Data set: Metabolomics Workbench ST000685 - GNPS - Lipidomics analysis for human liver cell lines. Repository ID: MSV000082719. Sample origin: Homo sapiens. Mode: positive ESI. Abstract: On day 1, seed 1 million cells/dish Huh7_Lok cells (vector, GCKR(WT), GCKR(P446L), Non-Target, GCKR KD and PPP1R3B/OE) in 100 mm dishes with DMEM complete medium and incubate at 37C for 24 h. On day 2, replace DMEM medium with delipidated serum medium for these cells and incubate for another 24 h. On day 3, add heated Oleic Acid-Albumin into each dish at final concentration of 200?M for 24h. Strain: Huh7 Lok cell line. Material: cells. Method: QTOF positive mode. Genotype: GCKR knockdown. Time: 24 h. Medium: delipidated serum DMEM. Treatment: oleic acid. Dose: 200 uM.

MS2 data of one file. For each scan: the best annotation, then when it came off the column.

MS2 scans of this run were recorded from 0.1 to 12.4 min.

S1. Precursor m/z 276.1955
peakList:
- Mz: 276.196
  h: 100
  assignment: "C17H26NO2+ (precursor)"
- Mz: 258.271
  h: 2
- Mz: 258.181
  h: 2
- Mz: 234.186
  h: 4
  assignment: "C15H24NO+"
- Mz: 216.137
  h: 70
  assignment: "C14H18NO+"
- Mz: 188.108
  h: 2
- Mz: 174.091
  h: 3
  assignment: "C11H12NO+"
- Mz: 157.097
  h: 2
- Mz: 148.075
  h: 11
  assignment: "C9H10NO+"
- Mz: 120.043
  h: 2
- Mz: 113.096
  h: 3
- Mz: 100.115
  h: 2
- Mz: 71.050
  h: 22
  assignment: "C4H7O+"
Annotation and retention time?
Composition C17H26NO2+; not identified further. Confidence 0.91. Eluted at 1.3 min.

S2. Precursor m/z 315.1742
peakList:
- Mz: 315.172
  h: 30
  assignment: "C23H23O+ (precursor)"
- Mz: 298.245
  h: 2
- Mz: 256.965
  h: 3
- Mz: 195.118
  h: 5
  assignment: "C15H15+"
- Mz: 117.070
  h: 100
  assignment: "C9H9+"
- Mz: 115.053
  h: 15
  assignment: "C9H7+"
- Mz: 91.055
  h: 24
  assignment: "C7H7+"
What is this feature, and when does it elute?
Best ion formula, uncertain: C23H23O+. Confidence 0.78. Eluted at 1.5 min.

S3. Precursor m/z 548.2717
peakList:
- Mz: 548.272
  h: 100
  assignment: "C27H44NNaO7P+ (precursor)"
- Mz: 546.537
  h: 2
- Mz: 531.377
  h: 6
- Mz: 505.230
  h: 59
  assignment: "C25H39NaO7P+"
- Mz: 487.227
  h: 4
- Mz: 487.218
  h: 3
  assignment: "C25H37NaO6P+"
- Mz: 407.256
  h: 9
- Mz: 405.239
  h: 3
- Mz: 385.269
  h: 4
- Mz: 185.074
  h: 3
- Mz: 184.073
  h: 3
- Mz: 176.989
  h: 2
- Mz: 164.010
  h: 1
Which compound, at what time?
Composition C27H44NNaO7P+; not identified further. Class: Glycerophospholipids. Confidence 0.95. Eluted at 1.3 min.

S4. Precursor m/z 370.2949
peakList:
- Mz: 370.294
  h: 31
  assignment: "C21H40NO4+ (precursor)"
- Mz: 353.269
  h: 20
  assignment: "C21H37O4+"
- Mz: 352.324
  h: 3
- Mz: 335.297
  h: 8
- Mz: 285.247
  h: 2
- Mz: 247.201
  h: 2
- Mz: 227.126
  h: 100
  assignment: "C12H19O4+"
- Mz: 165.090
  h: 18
  assignment: "C10H13O2+"
- Mz: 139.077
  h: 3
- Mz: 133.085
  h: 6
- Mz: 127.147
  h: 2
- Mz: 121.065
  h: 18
  assignment: "C8H9O+"
- Mz: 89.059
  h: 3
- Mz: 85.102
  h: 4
  assignment: "C6H13+"
- Mz: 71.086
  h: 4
  assignment: "C5H11+"
- Mz: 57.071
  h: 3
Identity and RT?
Ion C21H40NO4+, likely [M+NH4]+ of C21H36O4; structure open. Confidence 0.98. Eluted at 1.6 min.
Ranked candidates for C21H36O4 [M+NH4]+: CCCCCCC(C)(C)c1ccc(OCCOCCOCCO)cc1, p=43% | 2-[2-[2-(4-nonylphenoxy)ethoxy]ethoxy]ethanol, CCCCCCCCCc1ccc(OCCOCCOCCO)cc1, p=3% | other, p=54%

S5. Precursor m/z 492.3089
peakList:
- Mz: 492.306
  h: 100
  assignment: "C24H47NO7P+ (precursor)"
- Mz: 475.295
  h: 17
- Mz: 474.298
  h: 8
  assignment: "C24H45NO6P+"
- Mz: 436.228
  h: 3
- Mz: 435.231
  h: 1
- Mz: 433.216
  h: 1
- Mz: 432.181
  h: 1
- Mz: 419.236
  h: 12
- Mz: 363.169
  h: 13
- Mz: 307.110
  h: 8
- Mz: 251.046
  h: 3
  assignment: "C12H12O4P+"
- Mz: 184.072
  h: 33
  assignment: "C5H15NO4P+"
- Mz: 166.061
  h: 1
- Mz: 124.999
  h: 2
  assignment: "C2H6O4P+"
- Mz: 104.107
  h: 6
  assignment: "C5H14NO+"
- Mz: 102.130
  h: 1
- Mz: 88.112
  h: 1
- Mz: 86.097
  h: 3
  assignment: "C5H12N+"
Annotation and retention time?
lysophosphatidylcholine; LPC 16:2; C24H46NO7P; [M+H]+. Eluted at 1.1 min.

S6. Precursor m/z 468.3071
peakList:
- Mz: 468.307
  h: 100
  assignment: "C22H47NO7P+ (precursor)"
- Mz: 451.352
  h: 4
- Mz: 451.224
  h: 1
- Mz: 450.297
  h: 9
  assignment: "C22H45NO6P+"
- Mz: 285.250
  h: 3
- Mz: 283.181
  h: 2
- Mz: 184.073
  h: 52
  assignment: "C5H15NO4P+"
- Mz: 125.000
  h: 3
  assignment: "C2H6O4P+"
- Mz: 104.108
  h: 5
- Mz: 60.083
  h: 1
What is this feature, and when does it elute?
LPC 14:0, C22H46NO7P, [M+H]+; lysophosphatidylcholine by its class-specific fragments. Eluted at 1.0 min.

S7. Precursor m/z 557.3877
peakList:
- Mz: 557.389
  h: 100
  assignment: "C32H53N4O2S+ (precursor)"
- Mz: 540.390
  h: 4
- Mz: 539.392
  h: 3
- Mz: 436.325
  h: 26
  assignment: "C26H46NO2S+"
- Mz: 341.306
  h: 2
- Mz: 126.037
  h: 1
  assignment: "C6H8NS+"
- Mz: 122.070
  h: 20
  assignment: "C6H8N3+"
Which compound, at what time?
Ion C32H53N4O2S+, likely [M]+ of C32H53N4O2S; structure open. Class: Diazines. Confidence 0.94. Eluted at 3.2 min.
Ranked candidates for C32H53N4O2S [M]+: CCCCCCCCC=CCCCCCCCCCC(=O)OCCc1sc[n+](Cc2cnc(C)nc2N)c1C (in silico), p=12% | CCCCCCCCC=CCCCCCCCCCC(=O)Nc1nc(C)ncc1C[n+]1csc(CCO)c1C (in silico), p=8% | other, p=80%

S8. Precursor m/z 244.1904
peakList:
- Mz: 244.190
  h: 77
  assignment: "C13H26NO3+ (precursor)"
- Mz: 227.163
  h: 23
  assignment: "C13H23O3+"
- Mz: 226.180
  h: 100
  assignment: "C13H24NO2+"
- Mz: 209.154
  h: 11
  assignment: "C13H21O2+"
- Mz: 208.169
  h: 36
  assignment: "C13H22NO+"
- Mz: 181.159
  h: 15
  assignment: "C12H21O+"
- Mz: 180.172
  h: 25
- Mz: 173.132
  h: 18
  assignment: "C13H17+"
- Mz: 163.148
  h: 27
  assignment: "C12H19+"
- Mz: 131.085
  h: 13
  assignment: "C10H11+"
- Mz: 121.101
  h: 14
  assignment: "C9H13+"
- Mz: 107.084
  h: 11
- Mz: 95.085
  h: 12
  assignment: "C7H11+"
- Mz: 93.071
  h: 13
  assignment: "C7H9+"
- Mz: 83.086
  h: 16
  assignment: "C6H11+"
- Mz: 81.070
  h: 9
  assignment: "C6H9+"
- Mz: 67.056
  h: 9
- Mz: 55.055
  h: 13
  assignment: "C4H7+"
What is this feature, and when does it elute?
Composition C13H26NO3+; not identified further. Class: Fatty Acyls. Confidence 1.00. Eluted at 3.1 min.

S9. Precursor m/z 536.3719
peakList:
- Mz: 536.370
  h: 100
  assignment: "C27H55NO7P+ (precursor)"
- Mz: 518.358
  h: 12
  assignment: "C27H53NO6P+"
- Mz: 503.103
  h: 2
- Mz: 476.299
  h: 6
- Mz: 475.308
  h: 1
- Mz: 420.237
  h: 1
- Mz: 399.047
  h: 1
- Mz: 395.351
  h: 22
  assignment: "C25H47O3+"
- Mz: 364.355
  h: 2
  assignment: "C24H46NO+"
- Mz: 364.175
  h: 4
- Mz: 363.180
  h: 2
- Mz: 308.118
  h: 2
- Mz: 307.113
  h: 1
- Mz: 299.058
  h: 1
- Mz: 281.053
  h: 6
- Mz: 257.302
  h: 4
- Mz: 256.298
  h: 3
  assignment: "C17H38N+"
- Mz: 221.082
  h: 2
  assignment: "C12H13O4+"
What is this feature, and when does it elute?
Lipid: LPE 22:1 (C27H54NO7P, [M+H]+). Eluted at 3.6 min.

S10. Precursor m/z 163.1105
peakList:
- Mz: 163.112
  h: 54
  assignment: "C11H15O+ (precursor)"
- Mz: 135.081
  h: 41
  assignment: "C9H11O+"
- Mz: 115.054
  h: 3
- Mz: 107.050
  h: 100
  assignment: "C7H7O+"
- Mz: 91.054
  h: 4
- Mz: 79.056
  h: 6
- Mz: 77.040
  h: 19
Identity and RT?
Composition C11H15O+; not identified further. Confidence 0.91. Eluted at 0.6 min.

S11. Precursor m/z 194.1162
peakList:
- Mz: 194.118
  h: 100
  assignment: "C11H16NO2+ (precursor)"
- Mz: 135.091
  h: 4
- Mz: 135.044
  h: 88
  assignment: "C8H7O2+"
- Mz: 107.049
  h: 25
  assignment: "C7H7O+"
- Mz: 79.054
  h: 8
  assignment: "C6H7+"
- Mz: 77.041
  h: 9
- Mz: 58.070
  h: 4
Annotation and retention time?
Composition C11H16NO2+; not identified further. Confidence 1.00. Eluted at 2.9 min.
Ranked candidates: (4-carboxyphenyl)methyl-trimethylazanium, C[N+](C)(C)Cc1ccc(C(=O)O)cc1 as [M]+, p=14% | 2-phenyl-2-(trimethylazaniumyl)acetate, C[N+](C)(C)C(C(=O)[O-])c1ccccc1 as [M+H]+, p=3% | C[N+](C)(C)CC(=O)c1ccc(O)cc1 as [M]+ (in silico), p=3% | other, p=80%

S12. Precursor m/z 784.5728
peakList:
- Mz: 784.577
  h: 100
  assignment: "C40H82NO13+ (precursor)"
- Mz: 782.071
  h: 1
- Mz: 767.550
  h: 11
  assignment: "C40H79O13+"
- Mz: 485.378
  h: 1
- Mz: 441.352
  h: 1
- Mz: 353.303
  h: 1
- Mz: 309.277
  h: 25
  assignment: "C20H37O2+"
- Mz: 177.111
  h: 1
  assignment: "C8H17O4+"
- Mz: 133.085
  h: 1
  assignment: "C6H13O3+"
Annotation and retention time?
Ion C40H82NO13+, likely [M+NH4]+ of C40H78O13; structure open. Confidence 0.91. Eluted at 2.7 min.
Ranked candidates for C40H78O13 [M+NH4]+: CCCCCCCCC=CCCCCCCCC(=O)OCCOCCOCCOCCOCCOCCOCCOCCOCCOCCOCCO (in silico), p=18% | other, p=82%

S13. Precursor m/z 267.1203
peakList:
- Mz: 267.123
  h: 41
  assignment: "C14H19O5+ (precursor)"
- Mz: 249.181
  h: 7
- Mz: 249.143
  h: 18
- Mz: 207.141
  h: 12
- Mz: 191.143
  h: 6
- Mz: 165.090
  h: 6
  assignment: "C10H13O2+"
- Mz: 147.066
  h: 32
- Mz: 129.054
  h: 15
  assignment: "C6H9O3+"
- Mz: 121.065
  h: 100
  assignment: "C8H9O+"
- Mz: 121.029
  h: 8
  assignment: "C7H5O2+"
- Mz: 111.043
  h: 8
  assignment: "C6H7O2+"
- Mz: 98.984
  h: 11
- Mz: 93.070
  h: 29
  assignment: "C7H9+"
- Mz: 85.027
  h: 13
  assignment: "C4H5O2+"
- Mz: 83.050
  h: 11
  assignment: "C5H7O+"
- Mz: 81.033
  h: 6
  assignment: "C5H5O+"
- Mz: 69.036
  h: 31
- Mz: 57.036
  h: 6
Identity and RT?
Composition C14H19O5+; not identified further. Confidence 1.00. Eluted at 0.5 min.
Ranked candidates for C14H20O6 [M+H-H2O]+: Cc1ccc(C2OC(CO)C(O)C(C(O)CO)O2)cc1, p=6% | Cc1ccc(C2OCC(O)C(C(O)C(O)CO)O2)cc1, p=6% | other, p=88%

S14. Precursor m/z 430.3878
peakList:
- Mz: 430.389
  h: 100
  assignment: "C25H52NO4+ (precursor)"
- Mz: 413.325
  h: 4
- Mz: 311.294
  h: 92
  assignment: "C20H39O2+"
Which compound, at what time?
Composition C25H52NO4+; not identified further. Confidence 0.94. Eluted at 2.8 min.

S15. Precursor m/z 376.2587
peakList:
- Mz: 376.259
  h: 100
  assignment: "C21H34N3O3+ (precursor)"
- Mz: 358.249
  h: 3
  assignment: "C21H32N3O2+"
- Mz: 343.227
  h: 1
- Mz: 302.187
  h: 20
  assignment: "C17H24N3O2+"
- Mz: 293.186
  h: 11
  assignment: "C16H25N2O3+"
- Mz: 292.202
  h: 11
  assignment: "C16H26N3O2+"
- Mz: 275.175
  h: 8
  assignment: "C16H23N2O2+"
- Mz: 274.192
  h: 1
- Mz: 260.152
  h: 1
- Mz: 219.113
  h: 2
  assignment: "C12H15N2O2+"
- Mz: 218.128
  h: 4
  assignment: "C12H16N3O+"
- Mz: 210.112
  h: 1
  assignment: "C11H16NO3+"
- Mz: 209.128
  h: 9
  assignment: "C11H17N2O2+"
- Mz: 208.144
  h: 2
  assignment: "C11H18N3O+"
- Mz: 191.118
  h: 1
  assignment: "C11H15N2O+"
- Mz: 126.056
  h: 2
  assignment: "C6H8NO2+"
- Mz: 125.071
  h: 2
  assignment: "C6H9N2O+"
- Mz: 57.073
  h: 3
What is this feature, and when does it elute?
Composition C21H34N3O3+; not identified further. Class: Benzene and substituted derivatives. Confidence 0.94. Eluted at 0.6 min.

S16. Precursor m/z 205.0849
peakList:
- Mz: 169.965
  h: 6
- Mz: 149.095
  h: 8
  assignment: "C10H13O+"
- Mz: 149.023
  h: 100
  assignment: "C8H5O3+"
- Mz: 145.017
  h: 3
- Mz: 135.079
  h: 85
  assignment: "C9H11O+"
- Mz: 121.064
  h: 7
  assignment: "C8H9O+"
- Mz: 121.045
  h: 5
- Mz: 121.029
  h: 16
  assignment: "C7H5O2+"
- Mz: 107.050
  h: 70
  assignment: "C7H7O+"
- Mz: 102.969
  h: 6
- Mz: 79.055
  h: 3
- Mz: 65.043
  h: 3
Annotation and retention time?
Composition C12H13O3+; not identified further. Confidence 0.94. Eluted at 0.9 min.
Ranked candidates for C12H14O4 [M+H-H2O]+: Monobutyl phthalate, CCCCOC(=O)c1ccccc1C(=O)O, p=7% | Diethyl phthalate, CCOC(=O)c1ccccc1C(=O)OCC, p=5% | other, p=88%

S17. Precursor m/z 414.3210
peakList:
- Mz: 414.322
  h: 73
  assignment: "C23H44NO5+ (precursor)"
- Mz: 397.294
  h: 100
  assignment: "C23H41O5+"
- Mz: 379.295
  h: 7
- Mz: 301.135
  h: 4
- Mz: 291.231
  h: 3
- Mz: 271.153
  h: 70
  assignment: "C14H23O5+"
- Mz: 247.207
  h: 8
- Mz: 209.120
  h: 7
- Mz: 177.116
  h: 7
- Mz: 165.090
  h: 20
  assignment: "C10H13O2+"
- Mz: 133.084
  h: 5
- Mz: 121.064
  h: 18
  assignment: "C8H9O+"
- Mz: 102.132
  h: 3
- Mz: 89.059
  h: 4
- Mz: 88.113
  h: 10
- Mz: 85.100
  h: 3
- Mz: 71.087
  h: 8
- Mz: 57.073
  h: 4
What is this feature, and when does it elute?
Ion C23H44NO5+, likely [M+NH4]+ of C23H40O5; structure open. Confidence 0.92. Eluted at 1.5 min.
Ranked candidates for C23H40O5 [M+NH4]+: CCCCCCC(C)(C)c1ccc(OCCOCCOCCOCCO)cc1, p=30% | other, p=70%

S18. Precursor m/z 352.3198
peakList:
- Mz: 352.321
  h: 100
  assignment: "C22H42NO2+ (precursor)"
- Mz: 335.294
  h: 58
  assignment: "C22H39O2+"
- Mz: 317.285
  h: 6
  assignment: "C22H37O+"
- Mz: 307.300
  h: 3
  assignment: "C21H39O+"
- Mz: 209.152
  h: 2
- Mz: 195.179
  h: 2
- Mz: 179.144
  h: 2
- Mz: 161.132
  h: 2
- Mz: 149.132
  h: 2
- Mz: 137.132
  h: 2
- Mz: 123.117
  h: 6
  assignment: "C9H15+"
- Mz: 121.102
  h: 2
  assignment: "C9H13+"
- Mz: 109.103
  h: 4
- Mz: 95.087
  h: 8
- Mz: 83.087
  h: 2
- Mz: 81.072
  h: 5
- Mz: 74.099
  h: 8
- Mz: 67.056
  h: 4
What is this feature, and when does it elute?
Composition C22H42NO2+; not identified further. Confidence 0.99. Eluted at 2.1 min.

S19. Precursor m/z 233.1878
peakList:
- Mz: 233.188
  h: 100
  assignment: "C16H25O+ (precursor)"
- Mz: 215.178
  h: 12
  assignment: "C16H23+"
- Mz: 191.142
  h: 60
  assignment: "C13H19O+"
- Mz: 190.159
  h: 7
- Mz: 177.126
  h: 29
  assignment: "C12H17O+"
- Mz: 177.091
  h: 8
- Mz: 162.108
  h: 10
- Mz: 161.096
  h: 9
  assignment: "C11H13O+"
- Mz: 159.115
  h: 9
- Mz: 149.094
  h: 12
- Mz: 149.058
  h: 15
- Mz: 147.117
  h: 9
  assignment: "C11H15+"
- Mz: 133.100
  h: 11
  assignment: "C10H13+"
- Mz: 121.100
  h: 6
  assignment: "C9H13+"
- Mz: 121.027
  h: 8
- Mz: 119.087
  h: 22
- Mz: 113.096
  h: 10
  assignment: "C7H13O+"
- Mz: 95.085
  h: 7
  assignment: "C7H11+"
Which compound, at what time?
Composition C16H25O+; not identified further. Confidence 1.00. Eluted at 1.0 min.
